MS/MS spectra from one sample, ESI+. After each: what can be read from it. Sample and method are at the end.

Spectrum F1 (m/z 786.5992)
strong (>30%): 184.0713
medium (5-30%): 186.0792 211.1528 213.0579 216.1361 [C14H18NO+] 282.1425 300.1488 300.1903 [C12H31NO5P+] 342.8499 345.0547 350.7055 351.1562 369.3150 [C26H41O+] 374.0368 391.1647 [C21H28O5P+] 418.1913 429.1904 437.1884 473.0612 488.3113 [C25H47NO6P+] 550.8771 564.5434 598.1307 683.2598 724.7515 735.4031 786.5992 [C44H85NO8P+ precursor] 786.6087
Annotation: Lipid: PC 36:2 (C44H84NO8P, [M+H]+). Sum composition; the individual chains are not resolved. RT = 5.3 min

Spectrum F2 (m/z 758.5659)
strong (>30%): 184.0718
medium (5-30%): 97.0244 174.1261 [C12H16N+] 185.0719 186.0793 244.1588 252.2547 293.1982 305.1535 [C21H21O2+] 343.2147 360.1692 [C20H27NO3P+] 376.9377 382.2401 411.1960 415.2129 417.2083 435.9218 474.2989 [C24H45NO6P+] 478.0861 494.9499 497.1017 525.3813 529.1702 584.8643 625.2651 631.6143 643.4250 678.3480
Annotation: Lipid: PC 34:2 (C42H80NO8P, [M+H]+). RT = 5.4 min

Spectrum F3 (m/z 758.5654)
strong (>30%): 184.0714
medium (5-30%): 115.0356 184.1048 185.0701 186.0819 187.1383 262.8870 291.0235 [C10H12O8P+] 374.1790 411.2199 434.7518 434.8471 437.1908 445.1637 451.1017 476.0840 481.9796 496.7468 497.3363 [C28H50O5P+] 531.8714 547.2900 548.2904 562.0803 573.4869 [C37H65O4+] 575.0161 593.2108 669.1420 685.2513
Annotation: PC 34:2, C42H80NO8P, [M+H]+; phosphatidylcholine by its class-specific fragments. Sum composition; the individual chains are not resolved. RT = 6.0 min

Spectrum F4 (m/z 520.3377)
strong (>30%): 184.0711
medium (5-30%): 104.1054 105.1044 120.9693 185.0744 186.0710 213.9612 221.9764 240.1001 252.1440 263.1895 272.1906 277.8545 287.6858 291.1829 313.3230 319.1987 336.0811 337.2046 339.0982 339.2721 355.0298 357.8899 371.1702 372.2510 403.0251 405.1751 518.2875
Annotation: LPC 18:2, C26H50NO7P, [M+H]+; lysophosphatidylcholine by its class-specific fragments. RT = 6.2 min

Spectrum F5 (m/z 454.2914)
strong (>30%): 313.2722 [C19H37O3+]
medium (5-30%): 112.0490 124.0194 134.0683 155.0060 165.0198 184.9826 [C3H6O7P+] 226.9145 232.9281 243.1441 251.1067 258.2512 264.2739 275.2604 282.2735 284.2804 314.2722 315.2755 334.6688 342.2725 351.3389 358.2212 366.1446 367.3770 391.2357 403.1331 433.3190 451.4145
Annotation: Fragments are those of a lysophosphatidylethanolamine. Mass fits LPE 16:0, C21H44NO7P, as [M+H]+. RT = 6.4 min

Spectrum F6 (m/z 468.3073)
strong (>30%): 327.2876 [C20H39O3+] 328.2934
medium (5-30%): 93.0672 95.0831 98.9825 109.1016 [C8H13+] 112.1101 125.0948 [C8H13O+] 127.1218 133.0666 133.0849 [C6H13O3+] 135.0553 140.0708 [C7H10NO2+] 142.0299 155.0050 171.1120 198.0514 [C5H13NO5P+] 226.2471 247.0344 272.2433 296.2904 325.1687 357.2361 358.1733 365.8924 371.3083 392.2745 393.3979
Annotation: [M+H]+ of LPE 17:0, C22H46NO7P (rule-based lipid annotation). RT = 6.9 min

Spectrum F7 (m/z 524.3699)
strong (>30%): 104.1063 [C5H14NO+] 184.0713
medium (5-30%): 124.9974 185.0747 341.3023 [C21H41O3+] 506.3596 [C26H53NO6P+ loss of H2O] 524.3694 [C26H55NO7P+ precursor]
weak (<5%): 105.1085 258.1111
Annotation: [M+H]+ of LPC 18:0, C26H54NO7P (rule-based lipid annotation). RT = 7.1 min

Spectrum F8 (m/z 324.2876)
strong (>30%): 264.2661 [C18H34N+ loss of C2H4O2] 265.2685
medium (5-30%): 107.0854 [C8H11+] 111.1166 [C8H15+] 119.0850 [C9H11+] 131.0858 [C10H11+] 135.1176 140.9232 149.1315 [C11H17+] 223.0945 252.2648 253.2649 253.9403 258.0402 266.2677 275.1571
weak (<5%): 44.9783 97.0635 [C6H9O+] 100.0612 104.1054 [C5H14NO+] 110.0977 121.1008 [C9H13+] 124.1051 182.1920 241.9860 261.2210 [C18H29O+ loss of C2H9NO] 306.2726 317.1067
Annotation: The ion is C20H38NO2+. Likely class: Sphingolipids. Confidence 0.99. RT = 7.2 min

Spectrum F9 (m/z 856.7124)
strong (>30%): 184.0714
medium (5-30%): 104.1122 126.0540 [C6H8NO2+] 138.0545 [C7H8NO2+] 185.0708 186.0755 204.0815 [C15H10N+] 283.0169 285.0953 286.2982 291.1964 311.2994 367.1443 442.3243 460.2125 471.3821 530.3365 536.4982 [C34H66NO3+] 554.2790 577.5208 [C37H69O4+] 578.0376 579.5394 673.4375 738.1765 744.1081 794.5966 853.6713 853.7261
Annotation: Lipid: PC O-42:2 (C50H98NO7P, [M+H]+). RT = 7.7 min

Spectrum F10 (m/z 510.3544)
strong (>30%): 369.3344 [C23H45O3+] 370.3365
medium (5-30%): 95.0839 111.1146 155.0084 173.0215 184.0684 198.0509 [C5H13NO5P+] 216.0579 338.3392 [C22H44NO+] 339.3463
weak (<5%): 103.0764 142.0285 145.0523 186.0793 195.2136 222.2432 241.0963 255.2886 282.3139 [C19H40N+] 309.6953 311.0927 352.3159 362.7733 371.3418 395.2687 451.3349 492.5460
Annotation: The ion is C25H53NO7P+. Likely class: Glycerophospholipids. Confidence 1.00. RT = 7.8 min

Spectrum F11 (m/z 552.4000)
strong (>30%): 184.0709
medium (5-30%): 103.9766 104.1073 [C5H14NO+] 105.1108 119.0814 164.9281 186.0172 186.0823 201.0199 258.1086 [C8H21NO6P+] 258.2772 [C16H36NO+] 263.0949 264.1957 [C16H26NO2+] 294.2106 301.1450 303.2054 [C16H32O3P+] 332.2227 349.2707 351.3269 [C23H43O2+] 353.2798 [C18H42O4P+] 355.0719 367.1909 369.3406 384.3580 534.4065 535.3904 550.6171 552.4036 [C28H59NO7P+ precursor]
Annotation: Level 3: LPC 20:0 | C28H58NO7P | [M+H]+. The spectrum gives chain length, not branching or attachment site. RT = 8.0 min

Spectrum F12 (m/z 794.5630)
strong (>30%): 184.0712 185.0711
medium (5-30%): 119.0900 126.0551 [C6H8NO2+] 185.1911 186.0742 193.0810 204.0811 [C15H10N+] 230.1424 232.1251 281.1255 [C14H19NO5+•] 298.1621 [C15H24NO5+] 449.2973 464.3554 495.3960 [C30H56O3P+] 503.3271 [C30H48O4P+] 536.5179 [C38H66N+] 553.2656 554.2541 606.5623 [C42H72NO+] 617.5139 [C39H69O5+] 651.5311 651.6335 653.5568 655.5584 735.5150 [C42H74NO7P+•] 751.5142 [C42H74NO8P+•] 794.5731 [C45H81NO8P+ precursor]
Annotation: Ion formula probably C45H81NO8P+. Likely class: Glycerophospholipids. Confidence 0.75. RT = 8.2 min

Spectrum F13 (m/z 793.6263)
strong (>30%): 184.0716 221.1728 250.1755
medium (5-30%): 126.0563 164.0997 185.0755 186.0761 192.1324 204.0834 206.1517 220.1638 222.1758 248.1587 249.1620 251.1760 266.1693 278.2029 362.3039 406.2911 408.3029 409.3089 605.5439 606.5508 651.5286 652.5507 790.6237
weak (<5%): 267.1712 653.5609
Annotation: No annotation. RT = 8.5 min

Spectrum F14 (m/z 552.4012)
strong (>30%): 411.3820 [C26H51O3+]
medium (5-30%): 101.0700 119.1094 124.0210 144.0914 149.1316 [C11H17+] 155.0125 167.0999 196.1758 216.0748 269.1818 296.2904 308.1927 326.1589 346.2562 380.3831 381.3845 412.3834 412.4372 451.2372 492.5472 509.3386 535.5756 550.3980 550.6235
weak (<5%): 179.1114 254.2827 [C17H36N+] 369.1968
Annotation: Level 3: LPE 23:0 | C28H58NO7P | [M+H]+. The spectrum gives chain length, not branching or attachment site. RT = 8.9 min

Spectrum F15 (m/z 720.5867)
strong (>30%): 184.0710
medium (5-30%): 185.0750 577.5145 [C37H69O4+] 683.2307
weak (<5%): 576.4862
Annotation: [M+H]+ of PC O-32:0, C40H82NO7P (rule-based lipid annotation). RT = 9.2 min

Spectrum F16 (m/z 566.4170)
strong (>30%): 286.3142 425.3966 [C27H53O3+] 426.4047
medium (5-30%): 95.0849 [C7H11+] 97.0734 97.1008 [C7H13+] 140.0492 [C10H6N+] 150.0216 158.0893 178.1576 [C12H20N+] 243.9385 254.2503 257.2491 258.2705 266.1474 266.2220 305.2891 327.2263 [C15H36O5P+] 361.1829 361.2114 362.1964 394.4034 [C26H52NO+] 425.8418 451.3894 [C25H56O4P+] 495.2979 496.3013 506.5520 564.4232
Annotation: Lipid: LPE 24:0 (C29H60NO7P, [M+H]+). RT = 9.3 min

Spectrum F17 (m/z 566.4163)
strong (>30%): 425.3967 [C27H53O3+] 426.4005
medium (5-30%): 119.0856 [C9H11+] 121.0613 149.0217 [C8H5O3+] 155.0063 155.1759 173.1203 248.2389 254.2796 269.3026 270.2756 286.3051 300.2841 310.3429 313.3022 326.2991 342.2689 351.3581 394.4017 [C26H52NO+] 426.1855 427.4065 445.2522 503.4069 508.5518 519.3477 550.5510 564.6024
Annotation: lysophosphatidylethanolamine; LPE 24:0; C29H60NO7P; [M+H]+. RT = 9.7 min

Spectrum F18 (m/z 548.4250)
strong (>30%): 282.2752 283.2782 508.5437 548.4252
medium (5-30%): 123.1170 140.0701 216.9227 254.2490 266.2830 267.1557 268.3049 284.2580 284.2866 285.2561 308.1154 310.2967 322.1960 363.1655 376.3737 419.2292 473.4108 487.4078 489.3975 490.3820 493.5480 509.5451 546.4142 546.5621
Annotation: No confident match or formula. RT = 9.9 min

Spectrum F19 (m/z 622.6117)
strong (>30%): 264.2657 [C18H34N+]
medium (5-30%): 252.2655 265.2700 266.2705 282.2758 283.2790 286.3119 495.2559 508.5414 [C34H70NO+] 586.5895 [C40H76NO+ loss of 2 H2O] 604.5947
weak (<5%): 112.0890 113.0748 127.0882 129.1064 135.0021 177.1056 269.1883 301.2453 313.1367 353.2456 377.0920 496.2625 510.5669 551.3293 605.5990 619.5852 620.5911
Annotation: Level 3: Cer 18:1;O2/22:0 | C40H79NO3 | [M+H]+. RT = 10.6 min

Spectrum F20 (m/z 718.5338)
strong (>30%): 577.5156 [C37H69O4+] 578.5233 [C33H73NO4P+]
medium (5-30%): 95.0838 97.1052 104.1081 130.1542 148.1160 165.1626 [C12H21+] 184.0692 185.0754 239.2312 265.2509 [C18H33O+] 270.3177 308.2911 419.4156 457.1766 466.5363 467.5577 518.4098 575.4962 576.5084 [C33H71NO4P+] 579.5224 617.5139 [C39H69O5+] 655.6207 658.5763 679.6733 715.5959 716.6026
Annotation: The ion is C39H77NO8P+. Likely class: Glycerophospholipids. Confidence 1.00. RT = 11.0 min

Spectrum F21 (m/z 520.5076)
strong (>30%): 264.2649
medium (5-30%): 123.0377 124.0841 126.0794 153.1627 [C11H21+] 174.1496 228.2309 [C14H30NO+] 232.9765 242.2417 242.2786 252.2683 [C17H34N+] 254.2428 254.2822 [C17H36N+] 256.2616 [C16H34NO+] 265.2674 268.2985 [C18H38N+] 270.3147 [C18H40N+] 282.2774 [C18H36NO+] 282.3146 [C19H40N+] 284.2921 [C18H38NO+] 296.3244 415.3747 461.3093 464.5131 482.5243 504.5146 518.5402 518.6135
Annotation: [M+H-H2O]+ of Cer 18:1;O2/16:0, C34H67NO3 (rule-based lipid annotation). RT = 11.2 min

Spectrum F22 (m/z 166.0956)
strong (>30%): 107.0593 [C6H7N2+ loss of C2H5NO] 124.0855 [C6H10N3+ loss of C2H2O]
medium (5-30%): 102.0458 103.0533 108.0558 [C5H6N3+ loss of C3H6O] 108.0806 [C7H10N+ loss of CH2N2O] 109.0769 119.0597 [C7H7N2+ loss of CH5NO] 120.0792 121.0790 123.0840 125.0857 134.1007 149.0785
weak (<5%): 106.0504 126.0038 126.0507 135.0901 138.1035 164.0918
Annotation: Ion C8H12N3O+, likely [M+H]+ of C8H11N3O; structure open. Confidence 0.92. RT = 11.3 min.
Ranked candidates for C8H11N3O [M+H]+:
  N-(4,6-dimethylpyrimidin-2-yl)acetamide, CC(=O)Nc1nc(C)cc(C)n1, p=18%
  something else, p=82%

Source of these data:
Species: Homo sapiens
Mass spectrometer: maXis
Material: cystic fibrosis sputum
Dose: pH 5
Clinical group: cystic fibrosis
Treatment: culture in medium at set pH
Study: WinCF pH Experiment Dec 2015
Repository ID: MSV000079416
